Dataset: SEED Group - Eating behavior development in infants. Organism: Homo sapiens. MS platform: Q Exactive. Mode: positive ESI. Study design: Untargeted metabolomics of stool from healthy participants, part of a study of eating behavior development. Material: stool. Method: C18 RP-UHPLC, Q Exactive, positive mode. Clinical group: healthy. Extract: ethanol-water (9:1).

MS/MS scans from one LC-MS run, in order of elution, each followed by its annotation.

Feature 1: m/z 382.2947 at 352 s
60.081[0.249] [C3H10N+];
69.070[0.629] [C5H9+];
81.070[0.085] [C6H9+];
83.086[0.076] [C6H11+];
85.028[1.000] [C4H5O2+];
95.086[0.087] [C7H11+];
97.101[0.063] [C7H13+];
109.101[0.220] [C8H13+];
123.117[0.227] [C9H15+];
144.102[0.075] [C7H14NO2+];
147.117[0.051] [C11H15+];
153.128[0.056] [C10H17O+];
203.179[0.070] [C15H23+ (loss of C7H17NO4)];
382.295[0.955] [precursor]
Annotation: Ion formula C22H40NO4+; adduct and structure open.

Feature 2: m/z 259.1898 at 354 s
56.965[0.281];
57.070[0.530] [C4H9+];
71.086[0.459] [C5H11+ (loss of C9H16O4)];
81.070[0.310] [C6H9+ (loss of C8H18O4)];
85.029[0.235] [C4H5O2+ (loss of C10H22O2)];
101.060[0.754] [C5H9O2+ (loss of C9H18O2)];
111.044[0.645] [C6H7O2+ (loss of C8H20O2)];
129.055[0.767] [C6H9O3+ (loss of C8H18O)];
147.065[0.722] [C6H11O4+ (loss of C8H16)];
161.065[0.328];
183.078[0.693];
199.169[1.000] [C12H23O2+ (loss of C2H4O2)];
233.070[0.211];
238.139[0.274]
Annotation: Likely formula C14H26O4 ([M+H]+, ion C14H27O4+).

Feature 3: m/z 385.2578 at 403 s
67.055[0.619] [C5H7+];
79.054[0.538] [C6H7+];
81.070[0.896] [C6H9+];
85.028[0.339] [C4H5O2+];
93.070[0.882] [C7H9+];
95.085[0.973] [C7H11+];
107.085[0.810] [C8H11+];
109.101[0.711] [C8H13+];
121.101[1.000] [C9H13+];
123.117[0.422] [C9H15+];
135.117[0.937] [C10H15+];
149.132[0.942] [C11H17+];
163.148[0.331];
205.195[0.945]
Annotation: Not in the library, but it fragments like FA 20:3;O2 offset by +46.0055 = +CH2O2. (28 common, 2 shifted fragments) Likely C21H36O6, observed as [M+H]+. The scaffold is a hypothesis.

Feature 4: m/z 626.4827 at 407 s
57.070[0.064] [C4H9+];
71.086[0.087] [C5H11+];
73.029[0.054];
73.065[0.038] [C4H9O+];
85.101[0.046] [C6H13+];
87.044[0.132] [C4H7O2+];
89.060[1.000] [C4H9O2+];
103.039[0.037];
121.065[0.049];
131.070[0.034] [C6H11O3+];
133.086[0.662];
177.112[0.152] [C8H17O4+];
309.278[0.040];
327.201[0.265] [C14H31O8+]
Annotation: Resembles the [M+NH4]+ spectrum of Polidocanol (CCCCCCCCCCCCOCCOCCOCCOCCOCCOCCOCCOCCOCCO, m/z 600.4681); the precursor differs by +C2H2. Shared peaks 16, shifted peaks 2. That gives C32H64O10 ([M+NH4]+). The link is tentative.

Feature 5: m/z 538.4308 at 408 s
57.070[0.058] [C4H9+];
71.086[0.069] [C5H11+];
85.101[0.056] [C6H13+];
87.044[0.063] [C4H7O2+];
89.060[1.000];
103.039[0.043] [C4H7O3+];
107.070[0.028];
121.065[0.036];
133.086[0.679];
151.096[0.053] [C6H15O4+];
177.112[0.125];
195.123[0.042] [C8H19O5+];
239.149[0.816] [C10H23O6+];
240.152[0.039]
Annotation: Likely formula C28H56O8 ([M+NH4]+, ion C28H60NO8+).

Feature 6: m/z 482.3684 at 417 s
57.070[0.295] [C4H9+];
59.050[0.290] [C3H7O+];
71.086[0.273] [C5H11+];
85.101[0.233] [C6H13+];
87.044[0.168] [C4H7O2+];
89.060[0.598] [C4H9O2+];
103.039[1.000] [C4H7O3+];
103.075[0.289] [C5H11O2+];
131.070[0.082] [C6H11O3+];
133.086[0.186];
147.065[0.095] [C6H11O4+];
147.101[0.215] [C7H15O3+];
177.112[0.074] [C8H17O4+];
257.247[0.086] [C16H33O2+]
Annotation: Likely formula C24H48O8 ([M+NH4]+, ion C24H52NO8+).
Candidates for C24H48O8 [M+NH4]+, with the chance of each: 3,6,9,12,15,18-Hexaoxatriacontanoic acid, CCCCCCCCCCCCOCCOCCOCCOCCOCCOCC(=O)O 0.24; CCCCCCCCOCCOCCOCCOCCOCCOCC(=O)OC(C)(C)C 0.07; none of these 0.69

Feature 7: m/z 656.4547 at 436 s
71.086[0.022];
87.044[0.044] [C4H7O2+];
89.060[0.119] [C4H9O2+];
103.039[0.101] [C4H7O3+];
133.086[0.069];
255.232[1.000] [C16H31O2+];
256.235[0.063]
Annotation: Likely formula C32H62O12 ([M+NH4]+, ion C32H66NO12+). Likely class: Carboxylic acids and derivatives.
Candidates for C32H62O12 [M+NH4]+, with the chance of each: CCCCCCCCCCCCCC(=O)OCCOCCOCCOCCOCCOCCOCCOCCOCC(=O)O (in silico) 0.22; none of these 0.78

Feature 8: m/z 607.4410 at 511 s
59.050[0.027];
73.065[0.022];
87.044[0.041] [C4H7O2+];
89.060[0.141] [C4H9O2+];
103.039[0.077] [C4H7O3+];
132.101[0.028];
133.085[0.031];
174.022[0.020];
293.014[0.020];
301.125[0.045];
311.294[1.000] [C20H39O2+];
312.297[0.105];
345.720[0.024]
Annotation: Ion formula C32H63O10+; adduct and structure open.

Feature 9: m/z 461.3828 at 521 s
57.070[0.032];
67.055[0.047] [C5H7+];
81.070[0.052] [C6H9+];
89.060[0.053];
95.085[0.185] [C7H11+];
97.101[0.028];
109.101[0.045] [C8H13+];
123.116[0.040];
133.086[0.046];
184.889[0.036];
293.010[0.027];
311.293[1.000] [C20H39O2+ (loss of C6H14O4)];
312.297[0.116];
346.789[0.029]
Annotation: Likely formula C26H52O6 ([M+H]+, ion C26H53O6+).
Candidates for C26H52O6 [M+H]+, with the chance of each: 2-[2-[2-(2-hydroxyethoxy)ethoxy]ethoxy]ethyl octadecanoate, CCCCCCCCCCCCCCCCCC(=O)OCCOCCOCCOCCO 0.42; none of these 0.58
